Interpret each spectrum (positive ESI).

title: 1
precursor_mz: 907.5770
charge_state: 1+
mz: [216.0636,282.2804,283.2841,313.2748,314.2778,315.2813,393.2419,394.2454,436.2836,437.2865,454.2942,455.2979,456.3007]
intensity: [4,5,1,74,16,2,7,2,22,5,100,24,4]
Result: Ion formula C42H89N2O14P2+; adduct and structure open. RT 6.5 min.
Fragment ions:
- 282.2804 = C18H36NO+
- 216.0636 = C5H15NO6P+

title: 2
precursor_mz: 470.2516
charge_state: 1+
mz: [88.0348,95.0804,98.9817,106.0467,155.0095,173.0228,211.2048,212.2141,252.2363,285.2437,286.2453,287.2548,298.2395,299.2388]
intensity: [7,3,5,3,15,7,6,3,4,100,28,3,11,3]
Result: Ion formula C20H41NO9P+; adduct and structure open. RT 5.8 min.
Fragment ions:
- 285.2437 = C17H33O3+
- 211.2048 = C14H27O+
- 155.0095 = C3H8O5P+

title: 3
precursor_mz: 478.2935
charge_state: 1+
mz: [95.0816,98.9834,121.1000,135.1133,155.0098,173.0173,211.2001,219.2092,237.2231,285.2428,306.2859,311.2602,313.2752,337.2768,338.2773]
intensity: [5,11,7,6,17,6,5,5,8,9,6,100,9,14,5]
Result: Ion C23H45NO7P+, likely [M+H]+ of C23H44NO7P; structure open. RT 6.3 min.
Fragment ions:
- 313.2752 = C19H37O3+
- 311.2602 = C22H33N+•
- 285.2428 = C17H33O3+
- 219.2092 = C16H27+
- 155.0098 = C3H8O5P+
- 98.9834 = H4O4P+

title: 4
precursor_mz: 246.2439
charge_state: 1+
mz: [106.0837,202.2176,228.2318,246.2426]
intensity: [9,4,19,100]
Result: Ion formula C14H32NO2+; adduct and structure open. RT 4.6 min.
Fragment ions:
- 246.2426 = C14H32NO2+ (precursor)
- 228.2318 = C14H30NO+ (H2O lost)
- 202.2176 = C12H28NO+ (C2H4O lost)

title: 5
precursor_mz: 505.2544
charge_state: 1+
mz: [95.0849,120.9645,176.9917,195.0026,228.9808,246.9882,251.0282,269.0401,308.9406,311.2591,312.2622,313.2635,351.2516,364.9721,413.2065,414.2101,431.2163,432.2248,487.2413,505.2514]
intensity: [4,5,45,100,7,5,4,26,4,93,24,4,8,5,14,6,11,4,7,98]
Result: [M+Na]+ of LPG 16:1, C22H43O9P. RT 6.2 min.
Fragment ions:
- 505.2514 = C22H43NaO9P+ (precursor)
- 487.2413 = C22H41NaO8P+ (H2O lost)
- 311.2591 = C19H35O3+
- 251.0282 = C6H13NaO7P+
- 195.0026 = C3H9NaO6P+
- 176.9917 = C3H7NaO5P+

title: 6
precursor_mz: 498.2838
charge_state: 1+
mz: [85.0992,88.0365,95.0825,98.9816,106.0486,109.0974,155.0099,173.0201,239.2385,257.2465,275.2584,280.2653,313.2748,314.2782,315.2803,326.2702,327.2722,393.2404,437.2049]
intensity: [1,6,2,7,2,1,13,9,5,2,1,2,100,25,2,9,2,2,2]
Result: Ion formula C22H45NO9P+; adduct and structure open. RT 6.4 min.
Fragment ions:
- 326.2702 = C19H36NO3+
- 313.2748 = C19H37O3+
- 173.0201 = C3H10O6P+
- 155.0099 = C3H8O5P+

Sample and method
Sample origin: Leptospira
Mass spectrometer: maXis
Study design: Three Leptospira strains were grown in two media, a minimal medium and a medium with vitamin B12, to compare their metabolite profiles. Blanks and standard mixes were run alongside the cultures.
Method: C18 LC-MS/MS positive mode, maXis
Medium: medium with vitamin B12
Strain: V10
Project: Leptospira-media-test
Keywords: Leptospira media
